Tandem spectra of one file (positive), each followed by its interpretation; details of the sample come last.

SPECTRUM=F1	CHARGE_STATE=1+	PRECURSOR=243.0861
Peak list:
155.0701 = 100 [C8H11O3+ (C3H4O3 lost)]
140.0467 = 77 [C7H8O3+•]
181.0494 = 68 [C9H9O4+ (C2H6O2 lost)]
207.0650 = 28 [C11H11O4+ (2 H2O lost)]
193.0495 = 27 [C10H9O4+ (CH6O2 lost)]
165.0545 = 21 [C9H9O3+ (C2H6O3 lost)]
137.0598 = 17 [C8H9O2+]
195.0650 = 15 [C10H11O4+ (CH4O2 lost)]
225.0755 = 15 [C11H13O5+ (H2O lost)]
243.0829 = 14
123.0442 = 13 [C7H7O2+]
133.0284 = 12 [C8H5O2+]
180.0419 = 12 [C9H8O4+•]
179.0699 = 11 [C10H11O3+ (CH2O2 + H2O lost)]
91.0547 = 9 [C7H7+]
95.0496 = 9 [C6H7O+]
197.0799 = 7
109.0652 = 7 [C7H9O+]
C11H15O6+; most likely C11H14O6 as [M+H]+. No structure assigned. Class: Organooxygen compounds. RT = 191 s.
Chance of each structure for C11H14O6 [M+H]+: 2,3-dihydroxy-1-(4-hydroxy-3,5-dimethoxyphenyl)propan-1-one, COc1cc(C(=O)C(O)CO)cc(OC)c1O 0.48; methyl 2-hydroxy-2-(4-hydroxy-3,5-dimethoxyphenyl)acetate, COC(=O)C(O)c1cc(OC)c(O)c(OC)c1 0.04; not listed 0.48

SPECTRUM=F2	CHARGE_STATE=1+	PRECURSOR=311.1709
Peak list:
110.0716 = 100 [C5H8N3+]
156.0767 = 67 [C6H10N3O2+]
311.1686 = 31 [precursor]
224.0663 = 14
156.1018 = 11 [C8H14NO2+]
265.1668 = 6 [C13H21N4O2+ (CH2O2 lost)]
209.1163 = 4
99.0443 = 4
237.1103 = 3
293.1537 = 3
83.0609 = 3 [C4H7N2+]
247.0961 = 2
293.0961 = 2
86.0970 = 2
93.0450 = 2 [C5H5N2+]
191.1066 = 2
95.0609 = 2 [C5H7N2+]
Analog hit: His-C5:0 | CCCCC(=O)NC(Cc1ncc[nH]1)C(=O)O | [M+H]+ | delta +71.0371 | +C3H5NO. 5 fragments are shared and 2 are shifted. So [M+H]+ of C14H22N4O4. The formula is firmer than the structure. RT = 218 s

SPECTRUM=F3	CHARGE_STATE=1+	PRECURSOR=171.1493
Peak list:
100.1125 = 100 [C6H14N+ (C3H5NO lost)]
171.1490 = 27 [precursor]
128.1434 = 6 [C8H18N+ (HNCO lost)]
86.0968 = 3
153.1021 = 3
99.0920 = 3
85.0764 = 2
C9H19N2O+; most likely C9H18N2O as [M+H]+. No structure assigned. Class: Carboxylic acids and derivatives. RT = 29 s.
Chance of each structure for C9H18N2O [M+H]+: 2-amino-N-cyclohexylpropanamide, CC(N)C(=O)NC1CCCCC1 0.28; not listed 0.72

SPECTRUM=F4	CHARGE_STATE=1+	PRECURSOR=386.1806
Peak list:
386.1815 = 100 [precursor]
340.1754 = 18 [C17H26NO6+ (CH2O2 lost)]
324.1804 = 18 [C17H26NO5+ (CH2O3 lost)]
106.0655 = 9 [C7H8N+]
172.0970 = 6 [C8H14NO3+]
136.0758 = 5 [C8H10NO+]
151.0754 = 4 [C9H11O2+]
154.0860 = 3 [C8H12NO2+]
351.1082 = 3
84.0448 = 3 [C4H6NO+]
351.1391 = 3
123.0808 = 2 [C8H11O+]
137.0839 = 2 [C8H11NO+•]
333.1339 = 2 [C18H21O6+ (2 H2O + NH3 lost)]
369.1180 = 2
315.1241 = 2 [C18H19O5+ (H9NO3 lost)]
368.1717 = 2 [C18H26NO7+ (H2O lost)]
246.1497 = 2 [C15H20NO2+]
Ion formula C18H28NO8+; adduct and structure open. RT = 195 s

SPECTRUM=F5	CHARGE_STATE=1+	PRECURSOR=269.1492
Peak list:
269.1494 = 100 [precursor]
251.1395 = 14 [C13H19N2O3+ (H2O lost)]
141.0657 = 4 [C6H9N2O2+]
95.0857 = 4 [C7H11+]
252.1352 = 3
225.1600 = 2 [C12H21N2O2+ (CO2 lost)]
123.0807 = 2 [C8H11O+]
151.0751 = 2 [C9H11O2+]
177.0905 = 2 [C11H13O2+ (C2H8N2O2 lost)]
93.0701 = 2 [C7H9+]
225.1396 = 1
163.1109 = 1
129.0657 = 1 [C5H9N2O2+]
223.1102 = 1
209.1314 = 1
137.0961 = 1 [C9H13O+]
191.1060 = 1 [C12H15O2+ (CH6N2O2 lost)]
121.1013 = 1 [C9H13+]
C13H21N2O4+; most likely C13H20N2O4 as [M+H]+. No structure assigned. RT = 167 s

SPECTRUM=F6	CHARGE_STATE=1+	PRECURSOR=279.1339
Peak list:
279.1357 = 100 [precursor]
261.1238 = 21 [C14H17N2O3+ (H2O lost)]
149.0234 = 11 [C8H5O3+]
235.1444 = 8 [C13H19N2O2+ (CO2 lost)]
219.0571 = 7
136.1000 = 5 [C8H12N2+•]
261.1602 = 5
233.1287 = 5 [C13H17N2O2+ (CH2O2 lost)]
173.0965 = 4 [C12H13O+]
145.1012 = 4 [C11H13+]
119.0858 = 3 [C9H11+]
189.1269 = 3 [C13H17O+ (CH2N2O3 lost)]
107.0859 = 3 [C8H11+]
145.0650 = 3 [C10H9O+]
149.0961 = 3 [C10H13O+]
215.1060 = 3
187.1119 = 3 [C13H15O+ (CH4N2O3 lost)]
221.1300 = 3
Tentative composition C14H19N2O4+. RT = 185 s

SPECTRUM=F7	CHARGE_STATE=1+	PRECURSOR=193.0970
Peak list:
134.0600 = 100 [C8H8NO+ (C2H5NO lost)]
162.0548 = 86 [C9H8NO2+ (CH5N lost)]
193.0966 = 82 [precursor]
175.0873 = 10 [C10H11N2O+ (H2O lost)]
147.0799 = 5
133.1012 = 5
119.0857 = 5 [C9H11+ (CH2N2O2 lost)]
147.1166 = 5
176.0705 = 4 [C10H10NO2+ (NH3 lost)]
148.0760 = 4 [C9H10NO+ (CH3NO lost)]
175.1109 = 3
105.0698 = 3
96.0444 = 3
165.1021 = 3
178.0742 = 3
154.0498 = 3
91.0543 = 3
151.0857 = 3
C10H13N2O2+; most likely C10H12N2O2 as [M+H]+. No structure assigned. RT = 160 s

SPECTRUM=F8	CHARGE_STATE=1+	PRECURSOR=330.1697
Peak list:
330.1703 = 100 [precursor]
248.1431 = 19 [C18H18N+ (CH6O4 lost)]
146.0600 = 12 [C9H8NO+]
238.1589 = 7 [C17H20N+ (C2H4O4 lost)]
284.1645 = 7 [C18H22NO2+ (CH2O2 lost)]
266.1539 = 6 [C18H20NO+ (CH2O2 + H2O lost)]
210.1275 = 4 [C15H16N+]
162.0552 = 2 [C9H8NO2+]
312.1291 = 2
147.0679 = 2
312.1641 = 1
121.1012 = 1 [C9H13+]
295.1181 = 1
123.1167 = 1 [C9H15+]
196.1121 = 1 [C14H14N+]
182.0962 = 1 [C13H12N+]
312.0935 = 1
277.1068 = 1
C19H24NO4+; most likely C19H23NO4 as [M+H]+. No structure assigned. RT = 225 s

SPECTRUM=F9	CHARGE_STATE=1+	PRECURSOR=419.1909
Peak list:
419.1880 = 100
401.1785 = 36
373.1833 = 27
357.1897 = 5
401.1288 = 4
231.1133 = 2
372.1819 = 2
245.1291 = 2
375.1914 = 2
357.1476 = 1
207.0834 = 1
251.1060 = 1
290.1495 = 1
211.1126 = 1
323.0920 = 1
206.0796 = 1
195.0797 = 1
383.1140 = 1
No annotation. RT = 202 s

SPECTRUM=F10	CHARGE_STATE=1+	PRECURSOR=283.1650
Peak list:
283.1654 = 100 [precursor]
265.1548 = 12 [C14H21N2O3+ (H2O lost)]
237.1597 = 3 [C13H21N2O2+ (CH2O2 lost)]
95.0859 = 3 [C7H11+]
265.1198 = 3
238.1179 = 2
266.1492 = 2
221.1650 = 1 [C13H21N2O+ (CH2O3 lost)]
177.0912 = 1 [C11H13O2+]
248.1347 = 1
209.1292 = 1 [C11H17N2O2+ (C3H6O2 lost)]
220.1420 = 1
163.0749 = 1 [C10H11O2+]
107.0859 = 1 [C8H11+]
153.1020 = 1 [C8H13N2O+]
149.0964 = 1 [C10H13O+]
109.1014 = 1 [C8H13+]
123.0802 = 1 [C8H11O+]
C14H23N2O4+; most likely C14H22N2O4 as [M+H]+. No structure assigned. RT = 174 s

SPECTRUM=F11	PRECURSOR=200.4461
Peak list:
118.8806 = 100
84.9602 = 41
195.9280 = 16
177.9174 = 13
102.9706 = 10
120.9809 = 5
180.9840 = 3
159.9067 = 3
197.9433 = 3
Not annotated. RT = 54 s

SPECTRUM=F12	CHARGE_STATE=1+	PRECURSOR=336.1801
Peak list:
336.1821 = 100 [precursor]
300.1592 = 28 [C18H22NO3+ (2 H2O lost)]
318.1709 = 15 [C18H24NO4+ (H2O lost)]
318.1392 = 7
230.1164 = 6
319.1273 = 6
290.1758 = 4 [C17H24NO3+ (CH2O2 lost)]
216.1024 = 4 [C13H14NO2+]
291.1377 = 4
248.1285 = 3 [C14H18NO3+ (C4H8O2 lost)]
272.1649 = 3 [C17H22NO2+ (CH2O2 + H2O lost)]
276.1604 = 3 [C16H22NO3+ (C2H4O2 lost)]
112.0761 = 3 [C6H10NO+]
234.1245 = 3
234.1130 = 3 [C13H16NO3+]
318.1062 = 3
258.1126 = 3 [C15H16NO3+ (C3H10O2 lost)]
301.1174 = 3
C18H26NO5+; most likely C18H25NO5 as [M+H]+. No structure assigned. RT = 170 s

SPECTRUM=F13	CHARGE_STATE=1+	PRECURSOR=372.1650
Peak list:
337.1286 = 100 [C17H21O7+ (H2O + NH3 lost)]
355.1398 = 83 [C17H23O8+ (NH3 lost)]
354.1392 = 74
319.1179 = 72 [C17H19O6+ (2 H2O + NH3 lost)]
291.1235 = 72 [C16H19O5+ (CH7NO3 lost)]
312.1240 = 53
273.1123 = 50 [C16H17O4+ (CH9NO4 lost)]
162.0553 = 48 [C9H8NO2+]
140.0704 = 46
81.0705 = 41 [C6H9+]
103.0395 = 35 [C4H7O3+]
301.1064 = 33
231.1025 = 33 [C14H15O3+]
328.1614 = 32
355.1000 = 31
203.1073 = 30 [C13H15O2+]
354.1005 = 29
309.1319 = 29
Ion formula C17H26NO8+; adduct and structure open. RT = 199 s

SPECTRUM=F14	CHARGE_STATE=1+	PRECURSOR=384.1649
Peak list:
349.1287 = 100 [C18H21O7+ (H2O + NH3 lost)]
367.1392 = 58 [C18H23O8+ (NH3 lost)]
331.1172 = 57 [C18H19O6+ (2 H2O + NH3 lost)]
303.1227 = 52 [C17H19O5+ (CH7NO3 lost)]
321.1345 = 36 [C17H21O6+ (CH5NO2 lost)]
257.1166 = 27
331.1543 = 26
285.1121 = 26 [C17H17O4+ (CH9NO4 lost)]
366.1580 = 26
349.1649 = 25
313.1085 = 23 [C18H17O5+ (H9NO3 lost)]
261.1118 = 21 [C15H17O4+]
215.1063 = 21 [C14H15O2+]
275.1274 = 20 [C16H19O4+]
289.1082 = 20 [C16H17O5+ (C2H9NO3 lost)]
187.1118 = 19 [C13H15O+]
287.1281 = 19 [C17H19O4+ (CH7NO4 lost)]
243.1015 = 17 [C15H15O3+]
Ion formula C18H26NO8+; adduct and structure open. RT = 228 s

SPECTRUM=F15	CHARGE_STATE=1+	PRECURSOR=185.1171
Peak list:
125.0962 = 100 [C8H13O+ (C2H4O2 lost)]
139.1117 = 59 [C9H15O+ (CH2O2 lost)]
101.0601 = 48 [C5H9O2+ (C5H8O lost)]
167.1065 = 29 [C10H15O2+ (H2O lost)]
185.1169 = 18 [precursor]
107.0858 = 13 [C8H11+ (C2H6O3 lost)]
83.0497 = 13 [C5H7O+]
129.0547 = 11 [C6H9O3+ (C4H8 lost)]
149.0961 = 10 [C10H13O+ (2 H2O lost)]
113.0600 = 9 [C6H9O2+ (C4H8O lost)]
121.1013 = 9
95.0860 = 8 [C7H11+ (C3H6O3 lost)]
97.0652 = 7 [C6H9O+ (C4H8O2 lost)]
93.0703 = 6 [C7H9+ (C3H8O3 lost)]
109.0651 = 5 [C7H9O+ (C3H8O2 lost)]
125.0602 = 4 [C7H9O2+ (C3H8O lost)]
79.0548 = 3 [C6H7+]
131.0854 = 3 [C10H11+ (3 H2O lost)]
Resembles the [M+H-H2O]+ spectrum of 3-hydroxy-4-decenoic acid (CCCCCC=CC(O)CC(=O)O, m/z 169.1223); the precursor differs by +O. 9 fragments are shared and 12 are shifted. Ion formula C10H17O3+. The formula is firmer than the structure. RT = 204 s

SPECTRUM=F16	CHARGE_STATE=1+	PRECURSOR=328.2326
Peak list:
283.1750 = 100 [C12H27O7+ (C2H7N lost)]
89.0602 = 92 [C4H9O2+]
133.0860 = 75
177.1122 = 20 [C8H17O4+]
311.1151 = 8
293.1022 = 7
103.0393 = 6 [C4H7O3+]
283.1094 = 6
239.1493 = 6 [C10H23O6+ (C4H11NO lost)]
293.1387 = 5
247.0971 = 5
182.0494 = 5
203.1080 = 4
195.1225 = 4 [C8H19O5+]
310.1444 = 4
284.1667 = 4
229.0981 = 4
123.0802 = 4
C14H34NO7+; most likely C14H30O7 as [M+NH4]+. No structure assigned. Class: Organooxygen compounds. RT = 197 s

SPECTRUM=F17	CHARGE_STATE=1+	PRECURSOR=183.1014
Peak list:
99.0445 = 100 [C5H7O2+ (C5H8O lost)]
125.0598 = 56 [C7H9O2+ (C3H6O lost)]
165.0910 = 48 [C10H13O2+ (H2O lost)]
123.0806 = 48 [C8H11O+ (C2H4O2 lost)]
183.1017 = 48 [precursor]
137.0961 = 40 [C9H13O+ (CH2O2 lost)]
97.0652 = 32 [C6H9O+ (C4H6O2 lost)]
95.0860 = 26 [C7H11+ (C3H4O3 lost)]
93.0704 = 26 [C7H9+ (C3H6O3 lost)]
155.1066 = 23 [C9H15O2+ (CO lost)]
127.0755 = 20 [C7H11O2+ (C3H4O lost)]
119.0858 = 16 [C9H11+ (CH2O2 + H2O lost)]
147.0804 = 16 [C10H11O+ (2 H2O lost)]
141.0910 = 13 [C8H13O2+ (C2H2O lost)]
81.0705 = 12 [C6H9+]
109.1015 = 11 [C8H13+ (C2H2O3 lost)]
113.9640 = 8
109.0652 = 8 [C7H9O+ (C3H6O2 lost)]
Ion formula C10H15O3+; adduct and structure open. RT = 215 s

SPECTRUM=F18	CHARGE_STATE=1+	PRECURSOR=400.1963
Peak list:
400.1967 = 100 [precursor]
168.1019 = 18 [C9H14NO2+]
150.0914 = 12 [C9H12NO+]
122.0602 = 4 [C7H8NO+]
382.1863 = 3 [C19H28NO7+ (H2O lost)]
141.0910 = 3 [C8H13O2+]
122.0966 = 2 [C8H12N+]
97.0652 = 2 [C6H9O+]
354.1913 = 2 [C18H28NO6+ (CH2O2 lost)]
107.0494 = 1 [C7H7O+]
94.0656 = 1 [C6H8N+]
356.1693 = 1
124.0760 = 1 [C7H10NO+]
186.1126 = 1 [C9H16NO3+]
125.0598 = 1 [C7H9O2+]
140.0703 = 1 [C7H10NO2+]
79.0549 = 1 [C6H7+]
338.1966 = 1 [C18H28NO5+ (CH2O3 lost)]
Putatively Onetine (C19H29NO8, [M+H]+): C1(C)(O)C(=O)OCC2=CCN(C)CCC(OC(=O)C(O)(C(C)O)CC1C)C2=O. (Macrolides and analogues). RT = 181 s

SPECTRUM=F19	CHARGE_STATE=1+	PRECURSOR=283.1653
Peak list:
89.0602 = 100
283.1652 = 56 [precursor]
133.0859 = 45
265.1546 = 7 [C14H21N2O3+ (H2O lost)]
177.1121 = 7
95.0860 = 3
239.1486 = 2
87.0446 = 2
Tentative composition C14H23N2O4+. This ion alone may not settle the call. RT = 195 s

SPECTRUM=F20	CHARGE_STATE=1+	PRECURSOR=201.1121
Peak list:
93.0703 = 100 [C7H9+]
147.0804 = 92 [C10H11O+ (3 H2O lost)]
119.0857 = 87 [C9H11+ (CH6O4 lost)]
91.0547 = 56 [C7H7+]
79.0548 = 40 [C6H7+]
95.0496 = 40 [C6H7O+]
97.0288 = 38 [C5H5O2+]
165.0909 = 30 [C10H13O2+ (2 H2O lost)]
141.0546 = 20 [C7H9O3+ (C3H8O lost)]
121.0647 = 20 [C8H9O+ (C2H8O3 lost)]
121.1014 = 19 [C9H13+ (CH4O4 lost)]
81.0704 = 19 [C6H9+]
123.0443 = 15 [C7H7O2+ (C3H10O2 lost)]
113.0600 = 11 [C6H9O2+ (C4H8O2 lost)]
139.0750 = 8 [C8H11O2+ (C2H6O2 lost)]
137.0962 = 8 [C9H13O+ (CH2O2 + H2O lost)]
117.0701 = 8 [C9H9+ (CH8O4 lost)]
183.1017 = 8 [C10H15O3+ (H2O lost)]
C10H17O4+; most likely C10H16O4 as [M+H]+. No structure assigned. RT = 184 s

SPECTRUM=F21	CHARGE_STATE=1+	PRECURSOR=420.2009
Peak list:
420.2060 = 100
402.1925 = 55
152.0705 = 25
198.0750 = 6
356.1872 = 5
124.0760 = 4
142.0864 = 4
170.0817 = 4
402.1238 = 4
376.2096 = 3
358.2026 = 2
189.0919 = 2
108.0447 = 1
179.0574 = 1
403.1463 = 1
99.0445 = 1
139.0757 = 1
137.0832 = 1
Not annotated. RT = 175 s

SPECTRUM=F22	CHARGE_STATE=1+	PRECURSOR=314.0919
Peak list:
136.0618 = 100 [C5H6N5+ protonated adenine]
97.0289 = 56 [C5H5O2+]
314.0913 = 11 [precursor]
164.0565 = 5 [C6H6N5O+]
143.0161 = 5 [C6H7O2S+]
296.0810 = 5
178.0723 = 4 [C7H8N5O+]
179.0373 = 2
Putatively 5'-Deoxy-5'-(methylsulfinyl)adenosine (C11H15N5O4S, [M+H]+): CS(=O)CC1OC(n2cnc3c(N)ncnc32)C(O)C1O. Compound class: 5'-deoxyribonucleosides. RT = 67 s

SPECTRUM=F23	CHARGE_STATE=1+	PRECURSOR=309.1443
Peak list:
309.1467 = 100 [precursor]
291.1355 = 16 [C15H19N2O4+ (H2O lost)]
209.0920 = 7 [C10H13N2O3+]
135.0668 = 7
292.1233 = 7
279.1443 = 6
273.1223 = 6
264.1277 = 5
263.1402 = 4 [C14H19N2O3+ (CH2O2 lost)]
249.1242 = 3 [C13H17N2O3+ (C2H4O2 lost)]
110.0604 = 3 [C6H8NO+]
175.1117 = 3 [C12H15O+]
161.0963 = 3
291.1710 = 3
267.0968 = 3
246.1127 = 3 [C14H16NO3+ (CH5NO2 lost)]
122.0714 = 3
189.0910 = 3 [C12H13O2+]
Ion formula C15H21N2O5+; adduct and structure open. RT = 163 s

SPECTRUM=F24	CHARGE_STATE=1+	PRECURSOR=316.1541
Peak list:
136.0757 = 100 [C8H10NO+]
316.1555 = 75 [precursor]
181.0859 = 15 [C10H13O3+]
87.0447 = 9 [C4H7O2+]
298.1443 = 6 [C18H20NO3+ (H2O lost)]
212.1072 = 4 [C14H14NO+]
280.1335 = 3
298.1150 = 2
197.0833 = 2
118.0652 = 2
Ion formula C18H22NO4+; adduct and structure open. RT = 175 s

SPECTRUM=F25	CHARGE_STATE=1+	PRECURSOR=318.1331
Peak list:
318.1351 = 100 [precursor]
227.0700 = 19 [C14H11O3+ (C3H9NO2 lost)]
136.0758 = 12 [C8H10NO+]
286.1070 = 11 [C16H16NO4+ (CH4O lost)]
268.0967 = 11 [C16H14NO3+ (CH6O2 lost)]
199.0758 = 10 [C13H11O2+]
209.0597 = 9 [C14H9O2+]
300.1284 = 9
225.0921 = 7 [C15H13O2+ (C2H7NO3 lost)]
290.1392 = 7 [C16H20NO4+ (CO lost)]
197.0594 = 5 [C13H9O2+]
211.0752 = 5 [C14H11O2+]
300.1635 = 5
258.1130 = 4 [C15H16NO3+ (C2H4O2 lost)]
195.0806 = 4 [C14H11O+]
272.1321 = 3
274.1484 = 3
229.0861 = 3 [C14H13O3+ (C3H7NO2 lost)]
C17H20NO5+; most likely C17H19NO5 as [M+H]+. No structure assigned. RT = 219 s.
Chance of each structure for C17H19NO5 [M+H]+: Haemanthidine, COC1C=CC23c4cc5c(cc4C(O)N(CC2O)C3C1)OCO5 0.18; COC1C=CC23c4cc5c(cc4C(O)OC2CNC3C1)OCO5 (in silico) 0.03; not listed 0.79

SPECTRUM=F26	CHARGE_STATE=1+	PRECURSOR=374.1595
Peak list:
356.1497 = 100 [C20H22NO5+ (H2O lost)]
374.1617 = 83 [precursor]
296.1279 = 25 [C18H18NO3+ (C2H6O3 lost)]
338.1390 = 22 [C20H20NO4+ (2 H2O lost)]
314.1387 = 18 [C18H20NO4+ (C2H4O2 lost)]
278.1170 = 7
178.0498 = 7 [C9H8NO3+]
268.1326 = 4
339.1074 = 4
330.1779 = 3
321.1335 = 3
328.1572 = 3
270.1494 = 3
238.0867 = 3
252.1390 = 3
286.1451 = 3
162.0551 = 3
310.1459 = 2
C20H24NO6+; most likely C20H23NO6 as [M+H]+. No structure assigned. RT = 215 s

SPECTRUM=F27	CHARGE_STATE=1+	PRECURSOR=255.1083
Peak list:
255.1089 = 100 [precursor]
180.0766 = 10 [C8H10N3O2+ (C2H5NO2 lost)]
198.0873 = 9 [C8H12N3O3+ (C2H3NO lost)]
138.0296 = 5 [C5H4N3O2+]
237.1234 = 4
127.0864 = 4 [C6H11N2O+]
207.0878 = 3 [C9H11N4O2+ (CH4O2 lost)]
100.0760 = 3 [C5H10NO+]
237.0970 = 3
110.0602 = 2 [C6H8NO+]
85.0401 = 2 [C3H5N2O+]
102.0554 = 2 [C4H8NO2+]
94.0654 = 2 [C6H8N+]
155.0823 = 2 [C7H11N2O2+]
126.0298 = 2 [C4H4N3O2+]
210.1490 = 2
93.0704 = 2 [C7H9+]
197.1277 = 1
C10H15N4O4+; most likely C10H14N4O4 as [M+H]+. No structure assigned. RT = 158 s

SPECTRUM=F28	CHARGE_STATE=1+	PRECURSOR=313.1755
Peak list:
313.1770 = 100 [precursor]
161.1073 = 47
295.1653 = 42 [C15H23N2O4+ (H2O lost)]
137.1073 = 34 [C8H13N2+]
149.1073 = 23 [C9H13N2+]
271.1653 = 18 [C13H23N2O4+ (C2H2O lost)]
179.1180 = 18 [C10H15N2O+]
253.1546 = 12 [C13H21N2O3+ (C2H4O2 lost)]
191.1182 = 11 [C11H15N2O+]
173.1073 = 11
277.1552 = 8 [C15H21N2O3+ (2 H2O lost)]
136.0996 = 7 [C8H12N2+•]
99.0444 = 7 [C5H7O2+]
199.1231 = 7 [C13H15N2+]
135.0915 = 5
217.1337 = 4 [C13H17N2O+ (C2H8O4 lost)]
117.0547 = 3 [C5H9O3+]
81.0340 = 3 [C5H5O+]
C15H25N2O5+; most likely C15H24N2O5 as [M+H]+. No structure assigned. Class: Benzene and substituted derivatives. RT = 210 s.
Chance of each structure for C15H24N2O5 [M+H]+: CC(=O)Nc1cc(C)c(C)cc1NCC(O)C(O)C(O)CO (in silico) 0.21; not listed 0.79

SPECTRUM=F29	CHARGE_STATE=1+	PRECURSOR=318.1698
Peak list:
318.1714 = 100 [precursor]
290.1384 = 57 [C16H20NO4+ (C2H4 lost)]
136.0756 = 51 [C8H10NO+]
272.1295 = 8 [C16H18NO3+ (C2H6O lost)]
174.0911 = 8 [C11H12NO+]
300.1266 = 7
230.1167 = 6
227.0697 = 6
300.1623 = 4
286.1070 = 4
268.0972 = 4
201.1147 = 3
199.0756 = 3 [C13H11O2+]
258.1140 = 3
244.1339 = 3 [C15H18NO2+ (C3H6O2 lost)]
209.0602 = 2
254.1189 = 2 [C16H16NO2+ (C2H8O2 lost)]
212.1077 = 2
Ion formula C18H24NO4+; adduct and structure open. RT = 226 s

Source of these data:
Source given for the study: environmental samples
MS platform: Q Exactive
Preparation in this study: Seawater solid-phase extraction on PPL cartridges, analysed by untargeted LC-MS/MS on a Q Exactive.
Material: coastal sea water DOM
Extract: PPL solid-phase extraction
Dataset: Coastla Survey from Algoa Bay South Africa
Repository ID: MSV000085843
